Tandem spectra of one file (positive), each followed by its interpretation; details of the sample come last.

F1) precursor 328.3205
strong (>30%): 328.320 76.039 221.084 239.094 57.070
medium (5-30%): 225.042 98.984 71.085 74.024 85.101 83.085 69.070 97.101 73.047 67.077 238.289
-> Likely formula C20H41NO2 ([M+H]+, ion C20H42NO2+). Class: Carboxylic acids and derivatives. Confidence 0.93. Elutes at 1283 s.
Assigned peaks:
m/z 328.320 precursor
m/z 97.101 C7H13+
m/z 85.101 C6H13+
m/z 83.085 C6H11+
m/z 76.039 C2H6NO2+
m/z 74.024 C2H4NO2+
m/z 71.085 C5H11+
m/z 69.070 C5H9+
m/z 57.070 C4H9+

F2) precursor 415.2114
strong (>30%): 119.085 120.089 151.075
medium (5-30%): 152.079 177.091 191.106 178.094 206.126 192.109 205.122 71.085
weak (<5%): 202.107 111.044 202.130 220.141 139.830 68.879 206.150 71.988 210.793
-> Composition C24H31O6+; not identified further. Confidence 0.91. Elutes at 1285 s.
Assigned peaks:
m/z 205.122 C13H17O2+
m/z 191.106 C12H15O2+
m/z 177.091 C11H13O2+
m/z 151.075 C9H11O2+
m/z 119.085 C9H11+
m/z 111.044 C6H7O2+
m/z 71.085 C5H11+
Ranked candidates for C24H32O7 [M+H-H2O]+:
Schizandrin, COc1cc2c(c(OC)c1OC)-c1c(cc(OC)c(OC)c1OC)CC(C)(O)C(C)C2, p=0.13
other, p=0.87

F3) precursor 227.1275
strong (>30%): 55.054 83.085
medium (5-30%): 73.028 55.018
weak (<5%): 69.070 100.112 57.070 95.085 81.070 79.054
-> Likely formula C12H18O4 ([M+H]+, ion C12H19O4+). Confidence 0.98. Elutes at 1285 s.
Assigned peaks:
m/z 83.085 C6H11+
m/z 73.028 C3H5O2+
m/z 55.054 C4H7+
m/z 55.018 C3H3O+
Ranked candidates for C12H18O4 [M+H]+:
1,6-Bis(acryloyloxy)hexane, C=CC(=O)OCCCCCCOC(=O)C=C, p=0.49
(3-methyl-5-prop-2-enoyloxypentyl) prop-2-enoate, C=CC(=O)OCCC(C)CCOC(=O)C=C, p=0.07
2-prop-2-enoyloxyhexyl prop-2-enoate, C=CC(=O)OCC(CCCC)OC(=O)C=C, p=0.04
5-prop-2-enoyloxyhexyl prop-2-enoate, C=CC(=O)OCCCCC(C)OC(=O)C=C, p=0.04
other, p=0.36

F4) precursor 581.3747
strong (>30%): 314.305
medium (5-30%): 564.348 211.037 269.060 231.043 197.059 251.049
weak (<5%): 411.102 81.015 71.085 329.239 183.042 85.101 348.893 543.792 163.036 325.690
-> No annotation. Elutes at 1286 s.

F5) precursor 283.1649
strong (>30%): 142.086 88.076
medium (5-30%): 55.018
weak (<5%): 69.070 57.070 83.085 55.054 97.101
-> Ion formula probably C14H23N2O4+. Confidence 0.74. Elutes at 1287 s.
Assigned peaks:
m/z 142.086 C7H12NO2+
m/z 88.076 C4H10NO+
m/z 69.070 C5H9+
m/z 55.018 C3H3O+

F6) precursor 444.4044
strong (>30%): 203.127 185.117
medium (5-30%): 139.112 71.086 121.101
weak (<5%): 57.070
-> Composition C26H54NO4+; not identified further. Class: Fatty Acyls. Confidence 1.00. Elutes at 1288 s.
Assigned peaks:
m/z 203.127 C10H19O4+
m/z 185.117 C10H17O3+
m/z 139.112 C9H15O+
m/z 121.101 C9H13+
m/z 71.086 C5H11+
m/z 57.070 C4H9+

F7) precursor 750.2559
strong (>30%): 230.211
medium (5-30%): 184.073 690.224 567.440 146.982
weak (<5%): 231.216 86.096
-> No annotation. Elutes at 1288 s.

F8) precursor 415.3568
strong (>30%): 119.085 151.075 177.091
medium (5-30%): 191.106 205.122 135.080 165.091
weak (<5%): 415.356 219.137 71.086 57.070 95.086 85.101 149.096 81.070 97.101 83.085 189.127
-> Composition C28H47O2+; not identified further. Confidence 0.98. Elutes at 1288 s.
Assigned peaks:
m/z 415.356 precursor
m/z 205.122 C13H17O2+
m/z 191.106 C12H15O2+
m/z 177.091 C11H13O2+
m/z 165.091 C10H13O2+
m/z 151.075 C9H11O2+
m/z 135.080 C9H11O+
m/z 119.085 C9H11+

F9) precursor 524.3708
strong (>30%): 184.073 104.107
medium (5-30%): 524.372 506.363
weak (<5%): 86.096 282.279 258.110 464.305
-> Fragments are those of a lysophosphatidylcholine. Mass fits LPC 18:0, C26H54NO7P, as [M+H]+. Elutes at 1289 s.
Assigned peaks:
m/z 524.372 precursor
m/z 184.073 C5H15NO4P+
m/z 104.107 C5H14NO+
m/z 86.096 C5H12N+

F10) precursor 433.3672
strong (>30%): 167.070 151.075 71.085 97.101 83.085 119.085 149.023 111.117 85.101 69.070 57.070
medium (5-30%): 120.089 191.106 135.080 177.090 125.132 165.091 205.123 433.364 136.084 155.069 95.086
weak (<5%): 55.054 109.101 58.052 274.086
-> Ion formula probably C28H49O3+. Another ion of the same compound would help confirm this. Confidence 0.89. Elutes at 1289 s.
Assigned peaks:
m/z 433.364 precursor
m/z 191.106 C12H15O2+
m/z 177.090 C11H13O2+
m/z 167.070 C9H11O3+
m/z 165.091 C10H13O2+
m/z 155.069 C8H11O3+
m/z 151.075 C9H11O2+
m/z 135.080 C9H11O+
m/z 125.132 C9H17+
m/z 119.085 C9H11+
m/z 111.117 C8H15+
m/z 109.101 C8H13+
m/z 97.101 C7H13+
m/z 95.086 C7H11+
m/z 85.101 C6H13+
m/z 83.085 C6H11+
m/z 71.085 C5H11+
m/z 69.070 C5H9+
m/z 57.070 C4H9+
m/z 55.054 C4H7+

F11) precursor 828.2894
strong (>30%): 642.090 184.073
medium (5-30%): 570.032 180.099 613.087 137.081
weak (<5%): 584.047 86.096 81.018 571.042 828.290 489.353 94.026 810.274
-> Unassigned. Elutes at 1290 s.

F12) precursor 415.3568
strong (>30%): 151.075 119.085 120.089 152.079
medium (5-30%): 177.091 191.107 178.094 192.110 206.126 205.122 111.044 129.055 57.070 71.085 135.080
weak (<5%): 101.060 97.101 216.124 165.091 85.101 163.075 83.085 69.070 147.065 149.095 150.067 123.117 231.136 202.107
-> Composition C28H47O2+; not identified further. Confidence 0.94. Elutes at 1290 s.
Assigned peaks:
m/z 205.122 C13H17O2+
m/z 191.107 C12H15O2+
m/z 177.091 C11H13O2+
m/z 151.075 C9H11O2+
m/z 135.080 C9H11O+
m/z 119.085 C9H11+
m/z 111.044 C6H7O2+
m/z 101.060 C5H9O2+
m/z 71.085 C5H11+
m/z 57.070 C4H9+
Ranked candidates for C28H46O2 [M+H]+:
CC(C)=CCCC(C)CCCC(C)CCCC1(C)CCc2cc(O)c(C)c(C)c2O1, p=0.23
CC(=CCCC1(C)CCc2c(C)c(O)cc(C)c2O1)CCCC(C)CCCC(C)C, p=0.16
CC(=CCC1=C(C)C(=O)C=C(C)C1=O)CCCC(C)CCCC(C)CCCC(C)C, p=0.03
other, p=0.58

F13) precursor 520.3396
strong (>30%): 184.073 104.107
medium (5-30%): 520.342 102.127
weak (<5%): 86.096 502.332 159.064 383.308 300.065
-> LPC 18:2, C26H50NO7P, [M+H]+; lysophosphatidylcholine by its class-specific fragments. Elutes at 1290 s.
Assigned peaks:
m/z 520.342 precursor
m/z 184.073 C5H15NO4P+
m/z 104.107 C5H14NO+
m/z 102.127 C6H16N+
m/z 86.096 C5H12N+

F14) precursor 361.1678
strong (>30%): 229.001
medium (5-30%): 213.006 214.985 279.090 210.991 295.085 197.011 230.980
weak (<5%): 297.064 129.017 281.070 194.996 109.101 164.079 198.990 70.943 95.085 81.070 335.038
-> Not annotated. Elutes at 1290 s.

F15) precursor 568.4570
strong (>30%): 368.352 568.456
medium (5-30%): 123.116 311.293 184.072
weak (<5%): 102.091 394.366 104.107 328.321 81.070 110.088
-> Ion formula probably C33H62NO6+. Confidence 0.85. Elutes at 1291 s.
Assigned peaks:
m/z 568.456 precursor
m/z 368.352 C23H46NO2+
m/z 311.293 C20H39O2+
m/z 123.116 C9H15+
m/z 102.091 C5H12NO+

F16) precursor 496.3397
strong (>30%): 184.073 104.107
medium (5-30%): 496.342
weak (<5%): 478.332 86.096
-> lysophosphatidylcholine; LPC 16:0; C24H50NO7P; [M+H]+. Elutes at 1291 s.
Assigned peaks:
m/z 496.342 precursor
m/z 184.073 C5H15NO4P+
m/z 104.107 C5H14NO+
m/z 86.096 C5H12N+

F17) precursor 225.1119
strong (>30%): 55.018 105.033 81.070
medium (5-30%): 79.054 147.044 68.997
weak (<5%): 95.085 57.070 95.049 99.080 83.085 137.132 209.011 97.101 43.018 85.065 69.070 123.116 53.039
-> Likely formula C12H16O4 ([M+H]+, ion C12H17O4+). Confidence 0.92. Elutes at 1292 s.
Assigned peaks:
m/z 147.044 C9H7O2+ (C3H10O2 lost)
m/z 105.033 C7H5O+
m/z 95.085 C7H11+
m/z 81.070 C6H9+
m/z 79.054 C6H7+
m/z 68.997 C3HO2+
m/z 57.070 C4H9+
m/z 55.018 C3H3O+
Ranked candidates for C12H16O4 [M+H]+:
(2-prop-2-enoyloxycyclohexyl) prop-2-enoate, C=CC(=O)OC1CCCCC1OC(=O)C=C, p=0.08
(4-prop-2-enoyloxycyclohexyl) prop-2-enoate, C=CC(=O)OC1CCC(OC(=O)C=C)CC1, p=0.08
(3-prop-2-enoyloxycyclohexyl) prop-2-enoate, C=CC(=O)OC1CCCC(OC(=O)C=C)C1, p=0.03
other, p=0.81

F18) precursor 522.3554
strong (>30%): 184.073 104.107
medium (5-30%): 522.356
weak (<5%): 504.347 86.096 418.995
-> lysophosphatidylcholine; LPC 18:1; C26H52NO7P; [M+H]+. Elutes at 1292 s.
Assigned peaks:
m/z 522.356 precursor
m/z 184.073 C5H15NO4P+
m/z 104.107 C5H14NO+

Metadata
Source: Homo sapiens
Acquired on: Orbitrap Eclipse
Preparation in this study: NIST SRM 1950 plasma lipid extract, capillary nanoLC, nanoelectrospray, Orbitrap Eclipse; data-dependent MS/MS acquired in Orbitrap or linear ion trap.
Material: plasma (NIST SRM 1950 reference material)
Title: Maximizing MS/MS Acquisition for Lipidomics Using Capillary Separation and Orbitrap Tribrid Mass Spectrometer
Tags: lipidomics, nanoLC, tribrid instrument
